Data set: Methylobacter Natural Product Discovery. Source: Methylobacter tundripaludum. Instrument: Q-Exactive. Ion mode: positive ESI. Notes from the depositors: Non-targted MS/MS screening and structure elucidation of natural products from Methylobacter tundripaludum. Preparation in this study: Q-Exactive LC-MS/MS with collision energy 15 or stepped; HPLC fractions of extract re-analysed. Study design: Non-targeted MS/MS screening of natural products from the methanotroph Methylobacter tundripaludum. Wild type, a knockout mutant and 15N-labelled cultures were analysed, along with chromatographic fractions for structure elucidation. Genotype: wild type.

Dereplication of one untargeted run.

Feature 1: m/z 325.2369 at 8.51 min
125.096	999	C8H13O+
81.070	246	C6H9+
55.018	222	C3H3O+
135.117	215	C10H15+ (C9H18O4 lost)
109.101	215	C8H13+
121.101	208	C9H13+
251.200	196
95.085	193	C7H11+
107.085	189	C8H11+
97.101	149	C7H13+
55.055	126	C4H7+
67.054	124	C5H7+
205.195	123
93.070	116	C7H9+
69.070	102	C5H9+
123.117	100	C9H15+
325.237	88	precursor
223.206	80
79.054	79	C6H7+
215.179	77
149.132	74	C11H17+ (C8H16O4 lost)
233.190	68
83.086	62	C6H11+
149.096	59	C10H13O+ (C9H20O3 lost)
153.127	52	C10H17O+ (C9H16O3 lost)
85.065	51	C5H9O+
131.085	44	C10H11+ (C9H22O4 lost)
57.034	42
111.080	41	C7H11O+
137.132	37	C10H17+ (C9H16O4 lost)
119.085	34	C9H11+
135.080	34	C9H11O+ (C10H22O3 lost)
83.049	33	C5H7O+
191.179	30
139.112	28	C9H15O+ (C10H18O3 lost)
163.148	28	C12H19+ (C7H14O4 lost)
-> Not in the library, but it fragments like FA 18:2;O offset by +27.9949 = +CO. So [M+H]+ of C19H32O4. Treat the relationship as a lead only.

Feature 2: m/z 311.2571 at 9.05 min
311.257	999	precursor
69.070	995	C5H9+
83.085	811	C6H11+
81.070	780	C6H9+
95.085	725	C7H11+
97.101	614	C7H13+
121.101	526	C9H13+ (C10H22O3 lost)
67.054	493	C5H7+
135.116	455	C10H15+ (C9H20O3 lost)
57.034	445	C3H5O+
55.055	320	C4H7+
93.070	280	C7H9+
109.101	274	C8H13+
107.085	265	C8H11+
57.070	259	C4H9+
123.117	191	C9H15+ (C10H20O3 lost)
71.086	189	C5H11+
149.132	170	C11H17+ (C8H18O3 lost)
79.054	153	C6H7+
111.117	128	C8H15+
111.080	111	C7H11O+
97.065	108	C6H9O+
137.132	95	C10H17+ (C9H18O3 lost)
85.101	83	C6H13+
139.111	72	C9H15O+ (C10H20O2 lost)
125.096	71	C8H13O+ (C11H22O2 lost)
219.210	68	C16H27+ (C3H8O3 lost)
163.148	58	C12H19+ (C7H16O3 lost)
237.221	52	C16H29O+ (C3H6O2 lost)
85.065	50	C5H9O+
177.163	43	C13H21+ (C6H14O3 lost)
99.080	41	C6H11O+
153.127	41	C10H17O+ (C9H18O2 lost)
71.049	38
113.096	24
83.049	21
-> Composition C19H35O3+; not identified further.

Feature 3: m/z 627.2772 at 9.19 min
459.162	999	C22H28NaO9+ (C10H16O2 lost)
627.277	754	precursor
441.151	521	C22H26NaO8+ (C10H18O3 lost)
609.266	124	C32H42NaO10+ (H2O lost)
279.119	105	C13H20NaO5+
413.157	46	C21H26NaO7+
457.146	26
415.172	25
-> Likely formula C32H44O11 ([M+Na]+, ion C32H44NaO11+).

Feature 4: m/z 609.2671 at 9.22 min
441.151	999	C22H26NaO8+ (C10H16O2 lost)
609.266	575	precursor
177.088	285	C9H14NaO2+
337.158	163
253.140	58	C12H22NaO4+
357.203	48	C20H30NaO4+
207.098	42	C10H16NaO3+
445.214	38
383.437	38
191.104	37
372.019	34
107.900	33
284.133	31
403.658	31
526.633	31
91.927	31
83.034	29
150.075	29
121.920	28
406.712	28
200.950	28
228.918	28
177.175	28
114.962	27
73.967	27
179.966	27
459.919	27
386.437	27
443.258	27
68.913	27
169.871	26
90.866	26
369.021	25
-> Likely formula C32H42O10 ([M+Na]+, ion C32H42NaO10+).
Chance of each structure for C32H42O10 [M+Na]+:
  Isoyuanhuadine, C=C(C)C12OC3(C=CC=CCCCCC)OC1C1C4OC4(CO)C(O)C4(O)C(=O)C(C)=CC4C1(O3)C(C)C2OC(C)=O 50%
  something else 50%

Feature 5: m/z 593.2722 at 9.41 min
257.041	999	C12H10NaO5+
425.156	865	C22H26NaO7+ (C10H16O2 lost)
191.104	693	C10H16NaO2+
169.026	253	C9H6NaO2+
279.119	186	C13H20NaO5+
111.005	156	C3H4NaO3+
207.099	128	C10H16NaO3+
190.096	125
209.114	68	C10H18NaO3+
81.070	60	C6H9+
235.057	58	C10H12NaO5+
170.033	40
179.031	28
135.041	27
397.161	24
67.054	22
163.072	21
177.088	20
-> Likely formula C32H42O9 ([M+Na]+, ion C32H42NaO9+).

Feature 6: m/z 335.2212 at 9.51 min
167.106	999	C10H15O2+ (C10H16O2 lost)
111.044	609	C6H7O2+
317.210	523	C20H29O3+ (H2O lost)
335.221	416	precursor
93.070	290	C7H9+
125.059	284	C7H9O2+
149.096	233	C10H13O+ (C10H18O3 lost)
107.085	216	C8H11+
71.086	201	C5H11+
121.101	181	C9H13+
169.122	156	C10H17O2+ (C10H14O2 lost)
123.080	143	C8H11O+
99.080	137	C6H11O+
131.085	134	C10H11+
209.153	124	C13H21O2+ (C7H10O2 lost)
95.049	112	C6H7O+
233.117	97	C14H17O3+ (C6H14O lost)
79.054	95	C6H7+
261.148	92	C16H21O3+ (C4H10O lost)
95.085	90	C7H11+
111.080	87	C7H11O+
105.070	82	C8H9+
289.215	75	C19H29O2+ (CH2O2 lost)
205.122	73	C13H17O2+ (C7H14O2 lost)
139.111	72	C9H15O+ (C11H16O3 lost)
97.065	72	C6H9O+
299.199	72	C20H27O2+ (2 H2O lost)
191.143	63	C13H19O+ (C7H12O3 lost)
201.127	63	C14H17O+ (C6H14O3 lost)
81.070	60	C6H9+
109.065	58	C7H9O+
219.138	55	C14H19O2+ (C6H12O2 lost)
181.122	50	C11H17O2+ (C9H14O2 lost)
121.065	40
83.049	40
125.096	39
-> Composition C20H31O4+; not identified further.

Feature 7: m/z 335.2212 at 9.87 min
167.107	999	C10H15O2+ (C10H16O2 lost)
111.044	405	C6H7O2+
317.211	310	C20H29O3+ (H2O lost)
335.221	275	precursor
169.122	249	C10H17O2+ (C10H14O2 lost)
71.086	182	C5H11+
93.070	180	C7H9+
125.060	153	C7H9O2+
121.101	143	C9H13+
149.096	132	C10H13O+ (C10H18O3 lost)
99.080	127	C6H11O+
107.085	124	C8H11+
209.153	92	C13H21O2+ (C7H10O2 lost)
123.080	85	C8H11O+
131.085	82	C10H11+
289.215	81	C19H29O2+ (CH2O2 lost)
95.049	73	C6H7O+
95.085	71	C7H11+
79.054	70	C6H7+
233.117	63	C14H17O3+ (C6H14O lost)
219.138	59	C14H19O2+ (C6H12O2 lost)
139.112	58	C9H15O+ (C11H16O3 lost)
191.143	57	C13H19O+ (C7H12O3 lost)
181.122	56	C11H17O2+ (C9H14O2 lost)
307.226	56	C19H31O3+ (CO lost)
81.070	54	C6H9+
105.070	54	C8H9+
205.122	51	C13H17O2+ (C7H14O2 lost)
261.148	48	C16H21O3+ (C4H10O lost)
111.080	46	C7H11O+
97.065	46	C6H9O+
251.200	41	C16H27O2+ (C4H4O2 lost)
121.065	34
69.070	33
299.200	32
277.179	32
-> Composition C20H31O4+; not identified further.

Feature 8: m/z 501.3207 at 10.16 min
333.205	999	C20H29O4+ (C10H16O2 lost)
167.107	446	C10H15O2+
315.195	318	C20H27O3+ (C10H18O3 lost)
111.044	263	C6H7O2+
71.086	237	C5H11+
287.200	210	C19H27O2+
181.122	102	C11H17O2+
207.138	100	C13H19O2+
99.080	90	C6H11O+
305.211	87	C19H29O3+ (C11H16O3 lost)
179.107	82	C11H15O2+
277.143	79	C16H21O4+
327.227	75
179.143	73	C12H19O+
125.060	68	C7H9O2+
161.096	65	C11H13O+
93.070	64	C7H9+
90.977	62
249.112	60	C14H17O4+
235.133	56	C14H19O3+
404.158	56
59.050	56	C3H7O+
199.112	55	C14H15O+
151.075	54	C9H11O2+
342.693	54
461.993	54
376.044	53
488.366	52
383.738	51
207.149	51
320.267	51
131.086	51	C10H11+
316.115	50
388.273	50
195.101	48	C11H15O3+
159.103	48
-> Composition C30H45O6+; not identified further.

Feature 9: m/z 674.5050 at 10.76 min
59.050	999	C3H7O+
117.091	293	C6H13O2+
57.034	131	C3H5O+
115.076	88	C6H11O2+
175.133	57	C9H19O3+
-> [M+NH4]+ of C33H68O12: PPG (11), CC(O)COC(C)COC(C)COC(C)COC(C)COC(C)COC(C)COC(C)COC(C)COC(C)COC(C)CO.
Chance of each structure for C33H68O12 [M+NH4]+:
  PPG (11), CC(O)COC(C)COC(C)COC(C)COC(C)COC(C)COC(C)COC(C)COC(C)COC(C)COC(C)CO 92%
  something else 8%

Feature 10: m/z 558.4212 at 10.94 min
59.050	999	C3H7O+
117.091	331	C6H13O2+
57.034	128	C3H5O+
115.076	72	C6H11O2+
175.133	64	C9H19O3+
447.348	38
-> [M+NH4]+ of C27H56O10: PPG (9), CC(O)COC(C)COC(C)COC(C)COC(C)COC(C)COC(C)COC(C)COC(C)CO.
Chance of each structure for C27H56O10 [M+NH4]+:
  PPG (9), CC(O)COC(C)COC(C)COC(C)COC(C)COC(C)COC(C)COC(C)COC(C)CO 97%
  something else 3%

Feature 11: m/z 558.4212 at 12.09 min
59.050	999	C3H7O+
117.091	424	C6H13O2+
57.034	133	C3H5O+
175.133	91	C9H19O3+
115.075	39
447.348	36
454.663	26
484.436	23
114.952	22
218.920	21
265.166	20
120.979	20
-> [M+NH4]+ of C27H56O10: PPG (9), CC(O)COC(C)COC(C)COC(C)COC(C)COC(C)COC(C)COC(C)COC(C)CO.
Chance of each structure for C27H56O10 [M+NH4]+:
  PPG (9), CC(O)COC(C)COC(C)COC(C)COC(C)COC(C)COC(C)COC(C)COC(C)CO 96%
  something else 4%

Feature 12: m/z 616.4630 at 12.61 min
59.050	999	C3H7O+
117.091	352	C6H13O2+
57.034	130	C3H5O+
175.133	56	C9H19O3+
99.081	54	C6H11O+
233.175	28
115.075	26
447.348	23
-> PPG (10), CC(O)COC(C)COC(C)COC(C)COC(C)COC(C)COC(C)COC(C)COC(C)COC(C)CO or a close isomer (C30H62O11, [M+NH4]+).
Chance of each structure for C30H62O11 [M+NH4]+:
  PPG (10), CC(O)COC(C)COC(C)COC(C)COC(C)COC(C)COC(C)COC(C)COC(C)COC(C)CO 40%
  CC(O)COC(C)COC(C)COC(C)COC(C)COCC(C)OCC(C)OCC(C)OCC(C)OCC(C)O 6%
  something else 54%
